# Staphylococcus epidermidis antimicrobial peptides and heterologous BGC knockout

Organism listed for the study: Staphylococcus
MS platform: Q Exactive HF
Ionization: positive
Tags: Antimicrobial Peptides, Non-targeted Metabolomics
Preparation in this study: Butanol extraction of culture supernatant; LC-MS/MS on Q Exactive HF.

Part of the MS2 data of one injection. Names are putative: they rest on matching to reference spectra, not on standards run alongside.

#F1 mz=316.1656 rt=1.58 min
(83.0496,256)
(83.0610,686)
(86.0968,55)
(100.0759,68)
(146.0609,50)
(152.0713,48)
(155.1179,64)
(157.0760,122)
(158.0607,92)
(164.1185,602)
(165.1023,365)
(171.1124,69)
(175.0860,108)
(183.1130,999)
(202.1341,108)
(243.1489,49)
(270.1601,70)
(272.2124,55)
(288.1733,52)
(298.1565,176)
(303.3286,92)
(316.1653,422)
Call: Composition C17H22N3O3+; not identified further. (p = 0.98).
Peak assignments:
- 316.1653: C17H22N3O3+ (precursor)
- 298.1565: C17H20N3O2+ loss of H2O
- 270.1601: C16H20N3O+ loss of CH2O2
- 243.1489: C15H19N2O+ loss of C2H3NO2
- 202.1341: C12H16N3+
- 183.1130: C9H15N2O2+
- 171.1124: C8H15N2O2+
- 165.1023: C9H13N2O+
- 164.1185: C9H14N3+
- 158.0607: C10H8NO+
- 157.0760: C10H9N2+
- 155.1179: C8H15N2O+
- 152.0713: C8H10NO2+
- 146.0609: C9H8NO+
- 100.0759: C5H10NO+
- 86.0968: C5H12N+
- 83.0610: C4H7N2+
- 83.0496: C5H7O+

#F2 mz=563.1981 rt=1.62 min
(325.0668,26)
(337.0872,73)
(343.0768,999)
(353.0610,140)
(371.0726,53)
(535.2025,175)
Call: Unknown.

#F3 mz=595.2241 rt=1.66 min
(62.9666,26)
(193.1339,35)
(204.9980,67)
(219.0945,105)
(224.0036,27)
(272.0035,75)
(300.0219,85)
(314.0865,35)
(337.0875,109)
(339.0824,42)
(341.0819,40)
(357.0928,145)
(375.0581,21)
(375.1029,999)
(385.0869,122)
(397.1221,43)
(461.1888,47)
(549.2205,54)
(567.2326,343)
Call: Level 4: C32H32F2N2O7 | [M+H]+.
Peak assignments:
- 567.2326: C31H33F2N2O6+ loss of CO
- 549.2205: C31H31F2N2O5+ loss of CH2O2
- 397.1221: C18H19F2N2O6+
- 385.0869: C24H14FO4+
- 375.1029: C23H16FO4+
- 357.0928: C23H14FO3+
- 339.0824: C23H12FO2+
- 219.0945: C9H13F2N2O2+

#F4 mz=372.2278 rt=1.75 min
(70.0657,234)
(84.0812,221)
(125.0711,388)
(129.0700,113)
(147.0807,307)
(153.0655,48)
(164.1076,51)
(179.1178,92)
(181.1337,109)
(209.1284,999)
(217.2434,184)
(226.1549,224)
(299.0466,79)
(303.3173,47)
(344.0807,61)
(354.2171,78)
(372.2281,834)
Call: Likely formula C21H29N3O3 ([M+H]+, ion C21H30N3O3+). (p = 0.77).
Peak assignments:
- 372.2281: C21H30N3O3+ (precursor)
- 226.1549: C11H20N3O2+
- 209.1284: C11H17N2O2+
- 181.1337: C10H17N2O+
- 179.1178: C10H15N2O+
- 164.1076: C10H14NO+
- 153.0655: C7H9N2O2+
- 147.0807: C10H11O+
- 129.0700: C10H9+
- 125.0711: C6H9N2O+
- 84.0812: C5H10N+
- 70.0657: C4H8N+

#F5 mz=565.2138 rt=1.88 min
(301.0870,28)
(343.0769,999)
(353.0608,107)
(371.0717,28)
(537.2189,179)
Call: C32H32F3N2O2S+ fits the precursor and fragments; [M+H]+ of C32H31F3N2O2S. Structure not assigned.
Peak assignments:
- 537.2189: C31H32F3N2OS+ loss of CO
- 353.0608: C21H12F3S+
- 343.0769: C20H14F3S+

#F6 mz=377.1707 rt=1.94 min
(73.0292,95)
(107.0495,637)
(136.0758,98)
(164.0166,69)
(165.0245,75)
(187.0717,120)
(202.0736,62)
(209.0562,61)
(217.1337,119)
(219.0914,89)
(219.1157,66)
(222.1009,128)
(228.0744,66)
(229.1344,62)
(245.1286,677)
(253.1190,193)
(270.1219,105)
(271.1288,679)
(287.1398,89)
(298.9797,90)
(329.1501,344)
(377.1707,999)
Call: Likely formula C19H24N2O6 ([M+H]+, ion C19H25N2O6+). (p = 0.87).
Peak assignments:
- 377.1707: C19H25N2O6+ (precursor)
- 329.1501: C18H21N2O4+ loss of CH4O2
- 287.1398: C16H19N2O3+ loss of C3H6O3
- 271.1288: C12H19N2O5+
- 270.1219: C12H18N2O5+•
- 253.1190: C12H17N2O4+
- 245.1286: C14H17N2O2+
- 229.1344: C14H17N2O+
- 222.1009: C11H14N2O3+•
- 217.1337: C13H17N2O+
- 209.0562: C9H9N2O4+
- 187.0717: C7H11N2O4+
- 136.0758: C8H10NO+
- 107.0495: C7H7O+
- 73.0292: C3H5O2+

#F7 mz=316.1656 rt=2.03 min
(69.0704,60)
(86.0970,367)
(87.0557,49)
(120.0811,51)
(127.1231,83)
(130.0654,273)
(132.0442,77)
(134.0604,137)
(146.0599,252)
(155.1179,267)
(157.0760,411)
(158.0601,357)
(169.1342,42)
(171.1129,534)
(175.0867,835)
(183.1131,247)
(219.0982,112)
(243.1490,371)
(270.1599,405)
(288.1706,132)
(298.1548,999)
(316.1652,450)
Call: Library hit: CC(C)CC1NC(=O)C2CC3(O)c4ccccc4NC3N2C1=O; C17H21N3O3; [M+H]+. Stereochemistry is not determined.
Peak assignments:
- 316.1652: C17H22N3O3+ (precursor)
- 288.1706: C16H22N3O2+ loss of CO
- 270.1599: C16H20N3O+ loss of CH2O2
- 243.1490: C15H19N2O+ loss of C2H3NO2
- 183.1131: C9H15N2O2+
- 175.0867: C10H11N2O+
- 171.1129: C8H15N2O2+
- 158.0601: C10H8NO+
- 157.0760: C10H9N2+
- 155.1179: C8H15N2O+
- 146.0599: C9H8NO+
- 134.0604: C8H8NO+
- 132.0442: C8H6NO+
- 130.0654: C9H8N+
- 127.1231: C7H15N2+
- 120.0811: C8H10N+
- 86.0970: C5H12N+

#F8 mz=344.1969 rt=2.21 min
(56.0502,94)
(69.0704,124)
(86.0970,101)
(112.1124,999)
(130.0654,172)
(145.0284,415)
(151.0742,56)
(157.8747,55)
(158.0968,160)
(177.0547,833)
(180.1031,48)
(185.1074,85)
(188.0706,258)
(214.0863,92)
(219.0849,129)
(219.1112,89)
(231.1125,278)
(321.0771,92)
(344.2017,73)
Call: Likely formula C19H25N3O3 ([M+H]+, ion C19H26N3O3+). (p = 0.87).
Peak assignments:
- 344.2017: C19H26N3O3+ (precursor)
- 231.1125: C13H15N2O2+
- 214.0863: C13H12NO2+
- 188.0706: C11H10NO2+
- 185.1074: C12H13N2+
- 180.1031: C10H14NO2+
- 177.0547: C10H9O3+
- 158.0968: C11H12N+
- 145.0284: C9H5O2+
- 130.0654: C9H8N+
- 112.1124: C7H14N+
- 86.0970: C5H12N+
- 69.0704: C5H9+
- 56.0502: C3H6N+
